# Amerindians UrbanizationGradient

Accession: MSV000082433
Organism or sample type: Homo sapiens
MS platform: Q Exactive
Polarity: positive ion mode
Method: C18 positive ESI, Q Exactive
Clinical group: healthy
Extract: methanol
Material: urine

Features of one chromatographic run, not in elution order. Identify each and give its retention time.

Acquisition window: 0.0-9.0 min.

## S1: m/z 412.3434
412.343  43 C24H46NO4+ precursor
371.164  5
353.269  24 C21H37O4+ loss of C3H9N
269.248  15 C17H33O2+ loss of C7H13NO2
251.237  8 C17H31O+ loss of C7H15NO3
97.101  4 C7H13+
95.086  3
87.045  5 C4H7O2+
85.029  100 C4H5O2+
83.086  3
81.070  3
69.070  4
60.081  7 C3H10N+
57.071  3
## S2: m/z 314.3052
297.298  10
296.295  100 C19H38NO+ loss of H2O
278.285  11 C19H36N+ loss of 2 H2O
266.284  14 C18H36N+ loss of CH4O2
255.159  5
109.101  5 C8H13+
95.086  7 C7H11+
85.029  34 C4H5O2+
83.087  5
81.071  7
69.071  6
67.056  5
57.071  4
56.051  8
## S3: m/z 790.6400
628.590  25 C38H78NO5+ loss of C6H10O5
611.582  11
610.579  100 C38H76NO4+ loss of C6H12O6
592.567  13 C38H74NO3+ loss of C6H14O7
300.289  27 C18H38NO2+
282.279  90 C18H36NO+
265.253  7 C18H33O+
264.269  45 C18H34N+
117.091  13 C6H13O2+
87.044  30 C4H7O2+
86.060  6 C4H8NO+
69.070  6 C5H9+
60.045  70 C2H6NO+
59.050  46 C3H7O+
## S4: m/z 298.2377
298.240  11 C17H32NO3+ precursor
238.217  8 C15H28NO+ loss of C2H4O2
181.072  6
146.118  68 C7H16NO2+ loss of C10H16O
135.117  7 C10H15+ loss of C7H17NO3
109.102  6 C8H13+ loss of C9H19NO3
107.086  7 C8H11+ loss of C9H21NO3
95.086  8 C7H11+
93.070  6 C7H9+
86.097  100 C5H12N+
83.086  6 C6H11+
81.070  7 C6H9+
69.070  10 C5H9+
57.070  5
## S5: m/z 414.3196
397.297  9 C23H41O5+ loss of NH3
272.158  8
271.154  100 C14H23O5+ loss of C9H21N
209.118  11 C12H17O3+
177.113  8
165.091  51 C10H13O2+
133.086  28
121.065  66 C8H9O+
119.086  56 C9H11+
89.060  53
85.101  29 C6H13+
85.029  63 C4H5O2+
71.086  51 C5H11+
57.071  22 C4H9+
## S6: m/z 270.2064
270.207  14 C15H28NO3+ precursor
242.067  6
210.186  12 C13H24NO+ loss of C2H4O2
209.118  7
146.118  80 C7H16NO2+ loss of C8H12O
130.050  12
125.096  10 C8H13O+ loss of C7H15NO2
97.101  22 C7H13+ loss of C8H15NO3
95.086  6 C7H11+ loss of C8H17NO3
86.097  100 C5H12N+ loss of C10H16O3
83.086  8 C6H11+ loss of C9H17NO3
81.070  8 C6H9+ loss of C9H19NO3
69.070  7 C5H9+
55.055  15 C4H7+
## S7: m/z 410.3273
410.328  36 C24H44NO4+ precursor
351.254  19 C21H35O4+ loss of C3H9N
133.086  9
123.117  6 C9H15+
109.102  10 C8H13+
103.039  5 C4H7O3+
95.086  11 C7H11+
89.060  12
85.101  6 C6H13+
85.029  100 C4H5O2+
81.070  7 C6H9+
71.086  7 C5H11+
60.081  5 C3H10N+
57.070  8 C4H9+
## S8: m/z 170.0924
170.093  100 C7H12N3O2+ precursor
147.945  21
130.050  8
126.103  28 C6H12N3+ loss of CO2
124.087  38 C6H10N3+ loss of CH2O2
124.040  22 C6H6NO2+ loss of CH6N2
109.076  62 C6H9N2+ loss of CH3NO2
106.963  7
105.034  12
97.076  14 C5H9N2+ loss of C2H3NO2
96.068  46
95.013  48 C5H3O2+ loss of C2H9N3
88.953  24
84.045  9 C4H6NO+ loss of C3H6N2O
## S9: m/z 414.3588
414.359  47 C24H48NO4+ precursor
355.284  5 C21H39O4+ loss of C3H9N
271.155  4
135.081  3
119.086  58 C9H11+
114.067  4
109.101  3
107.086  4
95.086  4 C7H11+
85.102  2
85.029  100 C4H5O2+
81.070  3
71.086  4
60.081  11 C3H10N+
## S10: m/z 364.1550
364.155  100 C22H22NO4+ precursor
347.148  10
346.145  85 C22H20NO3+ loss of H2O
328.134  23 C22H18NO2+ loss of 2 H2O
318.149  14 C21H20NO2+ loss of CH2O2
313.110  8
304.134  8 C20H18NO2+ loss of C2H4O2
290.081  7 C18H12NO3+ loss of C4H10O
280.061  6 C16H10NO4+ loss of C6H12
278.081  41 C17H12NO3+ loss of C5H10O
276.102  12 C18H14NO2+ loss of C4H8O2
262.086  7 C17H12NO2+ loss of C5H10O2
211.113  8 C15H15O+ loss of C7H7NO3
69.070  6 C5H9+
## S11: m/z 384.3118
384.312  40 C22H42NO4+ precursor
325.238  24 C19H33O4+ loss of C3H9N
241.217  15 C15H29O2+ loss of C7H13NO2
223.206  17 C15H27O+ loss of C7H15NO3
144.102  3
99.044  3
97.101  2
87.044  8 C4H7O2+
85.029  100 C4H5O2+
83.086  2
69.070  3
60.081  6 C3H10N+
59.050  2
## S12: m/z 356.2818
309.903  23
227.128  100 C12H19O4+ loss of C8H19N
165.092  55 C10H13O2+ loss of C10H25NO2
135.117  25 C10H15+
133.086  34
121.065  65 C8H9O+
114.067  41
109.101  28 C8H13+
95.086  30 C7H11+
93.070  26 C7H9+
89.060  46
85.029  31 C4H5O2+
69.070  28 C5H9+
57.071  70 C4H9+
## S13: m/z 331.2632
331.263  100 C22H35O2+ precursor
285.186  35
149.133  41 C11H17+ loss of C11H18O2
135.117  39 C10H15+ loss of C12H20O2
133.101  38 C10H13+ loss of C12H22O2
123.117  37 C9H15+
121.102  48 C9H13+
119.086  41 C9H11+
109.101  85 C8H13+
107.086  57 C8H11+
95.086  81 C7H11+
93.070  35 C7H9+
81.070  72 C6H9+
69.070  39 C5H9+
## S14: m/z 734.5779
572.530  24
555.515  13 C38H67O2+ loss of C2H13NO8
554.515  89 C34H68NO4+ loss of C6H12O6
536.507  19 C34H66NO3+ loss of C6H14O7
300.289  25 C18H38NO2+
282.280  100 C18H36NO+
265.253  12 C18H33O+
264.269  46 C18H34N+
184.073  5
131.034  12 C5H7O4+
95.086  9 C7H11+
87.044  15 C4H7O2+
60.045  81 C2H6NO+
59.050  35 C3H7O+
## S15: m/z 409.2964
235.170  58 C15H23O2+ loss of C9H18O3
189.164  27 C14H21+
151.112  44 C10H15O+
139.112  26 C9H15O+
137.060  37 C8H9O2+
133.101  63 C10H13+
121.101  26 C9H13+
119.086  33 C9H11+
109.101  49 C8H13+
107.086  30 C8H11+
95.086  37 C7H11+
93.070  37 C7H9+
81.070  51 C6H9+
69.070  100 C5H9+

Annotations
S1 (412.3434): acylcarnitine; CAR 17:1; C24H45NO4; [M+H]+. Retention time: 5.4 min.
S2 (314.3052): Likely formula C19H39NO2 ([M+H]+, ion C19H40NO2+). Retention time: 5.1 min.
S3 (790.6400): [M+H]+ of HexCer 38:0;O4, C44H87NO10. (p = 0.95). Retention time: 7.6 min.
S4 (298.2377): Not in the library, but it fragments like FA 10:1 amide of leucine offset by +14.0157 = +CH2. (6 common, 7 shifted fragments) So [M+H]+ of C17H31NO3. Suggests one more CH2 (methylated form or homolog). The link is tentative. Retention time: 5.3 min.
S5 (414.3196): acylcarnitine; CAR 16:1;O; C23H43NO5; [M+H]+. Retention time: 5.4 min.
S6 (270.2064): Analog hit: FA 8:1 amide of leucine | [M+H]+ | delta +14.0157 | +CH2. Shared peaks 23, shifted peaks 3. Formula C15H27NO3, [M+H]+. Treat the relationship as a lead only. Retention time: 4.9 min.
S7 (410.3273): Level 3: CAR 17:2 | C24H43NO4 | [M+H]+. Retention time: 5.2 min.
S8 (170.0924): Likely formula C7H11N3O2 ([M+H]+, ion C7H12N3O2+). Retention time: 7.7 min.
Chance of each structure for C7H11N3O2 [M+H]+: 3-methylhistidine, Cn1cncc1CC(N)C(=O)O 0.30; 1-Methyl-L-histidine, Cn1cnc(CC(N)C(=O)O)c1 0.10; something else 0.60
S9 (414.3588): acylcarnitine; CAR 17:0; C24H47NO4; [M+H]+. Retention time: 5.5 min.
S10 (364.1550): The ion is C22H22NO4+. Retention time: 5.0 min.
S11 (384.3118): acylcarnitine; CAR 15:1; C22H41NO4; [M+H]+. Retention time: 5.1 min.
S12 (356.2818): Likely formula C20H34O4 ([M+NH4]+, ion C20H38NO4+). Retention time: 5.3 min.
Chance of each structure for C20H34O4 [M+NH4]+: CC(C)(C)CC(C)(C)c1ccc(OCCOCCOCCO)cc1 0.44; 2-[2-[2-(2,6-ditert-butylphenoxy)ethoxy]ethoxy]ethanol, CC(C)(C)c1cccc(C(C)(C)C)c1OCCOCCOCCO 0.06; something else 0.50
S13 (331.2632): Likely formula C22H34O2 ([M+H]+, ion C22H35O2+). Retention time: 5.0 min.
Chance of each structure for C22H34O2 [M+H]+: C=CC1(C)CCC=C2C1CCC1C(C)(CCC(=O)O)CCCC21C 0.06; C=CC1(C)CC=C2C(CCC3C(C)(CCC(=O)O)CCCC23C)C1 0.05; something else 0.89
S14 (734.5779): Likely formula C40H79NO10 ([M+H]+, ion C40H80NO10+). Retention time: 6.4 min.
S15 (409.2964): Tentative composition C24H41O5+. Retention time: 4.9 min.
